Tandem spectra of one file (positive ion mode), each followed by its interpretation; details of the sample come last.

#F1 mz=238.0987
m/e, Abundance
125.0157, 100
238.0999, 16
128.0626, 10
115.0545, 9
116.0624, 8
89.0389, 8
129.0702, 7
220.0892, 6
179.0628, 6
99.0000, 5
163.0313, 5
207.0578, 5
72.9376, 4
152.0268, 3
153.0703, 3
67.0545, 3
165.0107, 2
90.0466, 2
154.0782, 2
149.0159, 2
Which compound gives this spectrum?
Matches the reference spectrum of Ketamine. Formula C13H16ClNO, ion [M+H]+, structure CNC1(c2ccccc2Cl)CCCCC1=O. No standard was run, so an isomer is possible. (Benzenoids > Benzene and substituted derivatives). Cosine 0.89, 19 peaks. Retention 899 s. CE 53.
Peaks: m/z 67.0545 C5H7+; m/z 89.0389 C7H5+; m/z 99.0000 C5H4Cl+; m/z 115.0545 C9H7+; m/z 125.0157 C7H6Cl+ chlorobenzyl; m/z 128.0626 C10H8+•; m/z 129.0702 C10H9+; m/z 149.0159 C9H6Cl+ (C4H11NO lost); m/z 152.0268 C8H7ClN+ (C5H10O lost); m/z 163.0313 C10H8Cl+ (C3H9NO lost); m/z 165.0107 C9H6ClO+ (C4H11N lost); m/z 238.0999 precursor

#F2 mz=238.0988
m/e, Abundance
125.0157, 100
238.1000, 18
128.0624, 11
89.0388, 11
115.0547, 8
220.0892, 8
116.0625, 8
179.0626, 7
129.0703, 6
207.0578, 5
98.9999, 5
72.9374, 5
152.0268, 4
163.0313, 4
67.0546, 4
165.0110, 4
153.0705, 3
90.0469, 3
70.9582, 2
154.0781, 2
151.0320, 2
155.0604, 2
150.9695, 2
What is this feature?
Ketamine, C13H16ClNO, [M+H]+, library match (level 2). SMILES CNC1(c2ccccc2Cl)CCCCC1=O. (Benzenoids > Benzene and substituted derivatives). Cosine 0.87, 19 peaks. Retention 875 s. CE 53.
Peaks: m/z 67.0546 C5H7+; m/z 89.0388 C7H5+; m/z 98.9999 C5H4Cl+; m/z 115.0547 C9H7+; m/z 125.0157 C7H6Cl+ chlorobenzyl; m/z 128.0624 C10H8+•; m/z 129.0703 C10H9+; m/z 151.0320 C9H8Cl+ (C4H9NO lost); m/z 152.0268 C8H7ClN+ (C5H10O lost); m/z 163.0313 C10H8Cl+ (C3H9NO lost); m/z 165.0110 C9H6ClO+ (C4H11N lost); m/z 238.1000 precursor

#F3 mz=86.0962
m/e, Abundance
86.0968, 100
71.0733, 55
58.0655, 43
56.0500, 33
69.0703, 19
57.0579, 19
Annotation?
The ion is C5H12N+. Possibly formed in the source. Retention 889 s. CE 53.
Peaks: m/z 56.0500 C3H6N+ (C2H6 lost); m/z 58.0655 C3H8N+ (C2H4 lost); m/z 69.0703 C5H9+ (NH3 lost); m/z 86.0968 precursor

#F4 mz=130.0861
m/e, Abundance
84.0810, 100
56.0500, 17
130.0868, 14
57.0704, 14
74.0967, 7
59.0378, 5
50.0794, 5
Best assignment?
The ion is C6H12NO2+. Class: Carboxylic acids and derivatives. Retention 919 s. CE 53.
Peaks: m/z 56.0500 C3H6N+ (C3H6O2 lost); m/z 57.0704 C4H9+ (C2H3NO2 lost); m/z 74.0967 C4H12N+ (C2O2 lost); m/z 84.0810 C5H10N+ (CH2O2 lost); m/z 130.0868 precursor

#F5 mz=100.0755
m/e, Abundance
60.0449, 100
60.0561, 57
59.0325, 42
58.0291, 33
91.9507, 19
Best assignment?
The ion is C5H10NO+. Retention 906 s. CE 53.
Peaks: m/z 58.0291 C2H4NO+ (C3H6 lost); m/z 60.0449 C2H6NO+ (C3H4 lost)

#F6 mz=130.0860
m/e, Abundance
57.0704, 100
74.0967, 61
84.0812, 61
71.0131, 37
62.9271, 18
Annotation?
The ion is C6H12NO2+. Retention 896 s. CE 53.
Peaks: m/z 57.0704 C4H9+ (C2H3NO2 lost); m/z 71.0131 C3H3O2+ (C3H9N lost); m/z 74.0967 C4H12N+ (C2O2 lost); m/z 84.0812 C5H10N+ (CH2O2 lost)
Ranked candidates for C6H11NO2 [M+H]+: Pipecolic acid, O=C(O)C1CCCCN1 (0.11); not listed (0.89)

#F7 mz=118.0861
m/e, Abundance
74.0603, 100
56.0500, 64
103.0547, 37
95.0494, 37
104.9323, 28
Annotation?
The ion is C5H12NO2+. Retention 876 s. CE 53.
Peaks: m/z 56.0500 C3H6N+ (C2H6O2 lost); m/z 74.0603 C3H8NO+ (C2H4O lost)

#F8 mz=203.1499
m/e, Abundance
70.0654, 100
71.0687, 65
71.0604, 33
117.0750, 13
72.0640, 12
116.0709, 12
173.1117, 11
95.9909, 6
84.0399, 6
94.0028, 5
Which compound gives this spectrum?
Ion C8H19N4O2+, likely [M+H]+ of C8H18N4O2; structure open. Class: Carboxylic acids and derivatives. Retention 879 s. CE 53.
Peaks: m/z 70.0654 C4H8N+; m/z 71.0604 C3H7N2+; m/z 116.0709 C5H10NO2+ (C3H9N3 lost)
Ranked candidates for C8H18N4O2 [M+H]+: Symmetric dimethylarginine, CN=C(NC)NCCCC(N)C(=O)O (0.38); C[N+](C)=C(N)NCCCC(N)C(=O)[O-] (0.05); not listed (0.57)

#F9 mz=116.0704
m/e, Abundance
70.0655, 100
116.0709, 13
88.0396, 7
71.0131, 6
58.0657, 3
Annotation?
The ion is C5H10NO2+. Class: Carboxylic acids and derivatives. Possibly formed in the source. Retention 885 s. CE 53.
Peaks: m/z 70.0655 C4H8N+ (CH2O2 lost); m/z 71.0131 C3H3O2+ (C2H7N lost); m/z 88.0396 C3H6NO2+ (C2H4 lost); m/z 116.0709 precursor

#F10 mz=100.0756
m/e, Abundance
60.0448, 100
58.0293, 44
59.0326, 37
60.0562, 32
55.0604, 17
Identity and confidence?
The ion is C5H10NO+. Retention 876 s. CE 53.
Peaks: m/z 58.0293 C2H4NO+ (C3H6 lost); m/z 60.0448 C2H6NO+ (C3H4 lost)

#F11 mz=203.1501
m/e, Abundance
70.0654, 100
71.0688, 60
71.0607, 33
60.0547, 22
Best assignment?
The ion is C8H19N4O2+. Class: Carboxylic acids and derivatives. Retention 902 s. CE 53.
Peaks: m/z 70.0654 C4H8N+; m/z 71.0607 C3H7N2+
Ranked candidates for C8H18N4O2 [M+H]+: N,N-dimethylarginine, [H]N=C(NCCCC(N)C(=O)O)N(C)C (0.14); Symmetric dimethylarginine, CN=C(NC)NCCCC(N)C(=O)O (0.09); Arginine ethyl ester, CCOC(=O)C(N)CCCNC(=N)N (0.06); not listed (0.71)

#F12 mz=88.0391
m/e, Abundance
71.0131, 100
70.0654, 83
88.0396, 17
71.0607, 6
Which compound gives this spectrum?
The ion is C3H6NO2+. Retention 893 s. CE 53.
Peaks: m/z 71.0131 C3H3O2+ (NH3 lost); m/z 88.0396 precursor

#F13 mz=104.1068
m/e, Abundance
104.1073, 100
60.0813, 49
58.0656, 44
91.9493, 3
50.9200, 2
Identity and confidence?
The ion is C5H14NO+. Class: Organonitrogen compounds. Retention 916 s. CE 53.
Peaks: m/z 58.0656 C3H8N+ (C2H6O lost); m/z 60.0813 C3H10N+ (C2H4O lost); m/z 104.1073 precursor

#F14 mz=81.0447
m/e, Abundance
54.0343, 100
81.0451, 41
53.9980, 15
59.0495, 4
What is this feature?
The ion is C4H5N2+. Retention 892 s. CE 53.
Peaks: m/z 54.0343 C3H4N+ (HCN lost); m/z 81.0451 precursor
Ranked candidates for C4H4N2 [M+H]+: Pyrimidine, c1cncnc1 (0.08); Pyrazine, c1cnccn1 (0.08); Pyridazine, c1ccnnc1 (0.03); not listed (0.81)

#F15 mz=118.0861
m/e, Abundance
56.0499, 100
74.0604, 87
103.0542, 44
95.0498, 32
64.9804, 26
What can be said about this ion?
The ion is C5H12NO2+. Retention 899 s. CE 53.
Peaks: m/z 56.0499 C3H6N+ (C2H6O2 lost); m/z 74.0604 C3H8NO+ (C2H4O lost)

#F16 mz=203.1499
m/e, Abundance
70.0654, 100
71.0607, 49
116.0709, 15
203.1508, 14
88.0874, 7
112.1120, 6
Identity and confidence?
Ion C8H19N4O2+, likely [M+H]+ of C8H18N4O2; structure open. Class: Carboxylic acids and derivatives. Retention 872 s. CE 53.
Peaks: m/z 70.0654 C4H8N+; m/z 71.0607 C3H7N2+; m/z 88.0874 C3H10N3+; m/z 112.1120 C7H14N+ (CH5N3O2 lost); m/z 116.0709 C5H10NO2+ (C3H9N3 lost); m/z 203.1508 precursor
Ranked candidates for C8H18N4O2 [M+H]+: Symmetric dimethylarginine, CN=C(NC)NCCCC(N)C(=O)O (0.26); C[N+](C)=C(N)NCCCC(N)C(=O)[O-] (0.06); not listed (0.68)

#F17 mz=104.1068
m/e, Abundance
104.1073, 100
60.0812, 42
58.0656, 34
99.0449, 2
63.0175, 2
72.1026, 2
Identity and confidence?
The ion is C5H14NO+. Class: Organonitrogen compounds. Retention 892 s. CE 53.
Peaks: m/z 58.0656 C3H8N+ (C2H6O lost); m/z 60.0812 C3H10N+ (C2H4O lost); m/z 104.1073 precursor

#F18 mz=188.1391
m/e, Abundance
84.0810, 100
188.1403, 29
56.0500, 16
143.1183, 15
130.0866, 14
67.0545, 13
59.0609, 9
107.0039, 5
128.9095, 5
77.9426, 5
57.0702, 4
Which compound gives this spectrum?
Level 3: C8H17N3O2 | [M+H]+ | NIL or isomer | CC(N)=NCCCCC(N)C(=O)O. (Organic acids and derivatives / Carboxylic acids and derivatives). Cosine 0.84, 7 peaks. Retention 912 s. CE 53.
Peaks: m/z 56.0500 C3H6N+; m/z 57.0702 C4H9+; m/z 59.0609 C2H7N2+; m/z 67.0545 C5H7+; m/z 84.0810 C5H10N+; m/z 130.0866 C6H12NO2+ (C2H6N2 lost); m/z 143.1183 C7H15N2O+ (CH3NO lost); m/z 188.1403 precursor

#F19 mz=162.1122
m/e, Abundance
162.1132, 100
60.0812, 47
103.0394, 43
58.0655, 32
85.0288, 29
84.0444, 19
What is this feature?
The ion is C7H16NO3+. Retention 909 s. CE 53.
Peaks: m/z 58.0655 C3H8N+; m/z 60.0812 C3H10N+; m/z 84.0444 C4H6NO+ (C3H10O2 lost); m/z 85.0288 C4H5O2+ (C3H11NO lost); m/z 103.0394 C4H7O3+ (C3H9N lost); m/z 162.1132 precursor

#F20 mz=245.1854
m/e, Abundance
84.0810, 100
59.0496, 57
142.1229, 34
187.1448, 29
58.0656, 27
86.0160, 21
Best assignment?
The ion is C12H25N2O3+. Class: Carboxylic acids and derivatives. Retention 882 s. CE 53.
Peaks: m/z 58.0656 C3H8N+; m/z 59.0496 C3H7O+; m/z 84.0810 C5H10N+; m/z 142.1229 C8H16NO+; m/z 187.1448 C9H19N2O2+ (C3H6O lost)

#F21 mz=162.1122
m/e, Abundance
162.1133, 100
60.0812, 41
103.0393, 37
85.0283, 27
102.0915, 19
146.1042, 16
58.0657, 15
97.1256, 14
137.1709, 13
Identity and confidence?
The ion is C7H16NO3+. Retention 886 s. CE 53.
Peaks: m/z 58.0657 C3H8N+; m/z 60.0812 C3H10N+; m/z 85.0283 C4H5O2+ (C3H11NO lost); m/z 102.0915 C5H12NO+ (C2H4O2 lost); m/z 103.0393 C4H7O3+ (C3H9N lost); m/z 162.1133 precursor

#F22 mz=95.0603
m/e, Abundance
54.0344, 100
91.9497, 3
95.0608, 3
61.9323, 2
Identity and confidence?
The ion is C5H7N2+. Retention 892 s. CE 53.
Peaks: m/z 54.0344 C3H4N+ (C2H3N lost); m/z 95.0608 precursor

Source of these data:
Source: Rattus norvegicus
Acquired on: Thermo Q Exactive Orbitrap
Preparation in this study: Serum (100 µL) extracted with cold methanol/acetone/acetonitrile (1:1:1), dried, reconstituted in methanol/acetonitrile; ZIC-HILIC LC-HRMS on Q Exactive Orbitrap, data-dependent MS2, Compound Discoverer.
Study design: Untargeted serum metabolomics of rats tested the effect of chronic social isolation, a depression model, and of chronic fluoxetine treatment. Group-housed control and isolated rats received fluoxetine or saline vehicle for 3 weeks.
Sample metadata: health: control (group housed); treatment: vehicle (saline); material: serum; time: 3 weeks treatment
Study: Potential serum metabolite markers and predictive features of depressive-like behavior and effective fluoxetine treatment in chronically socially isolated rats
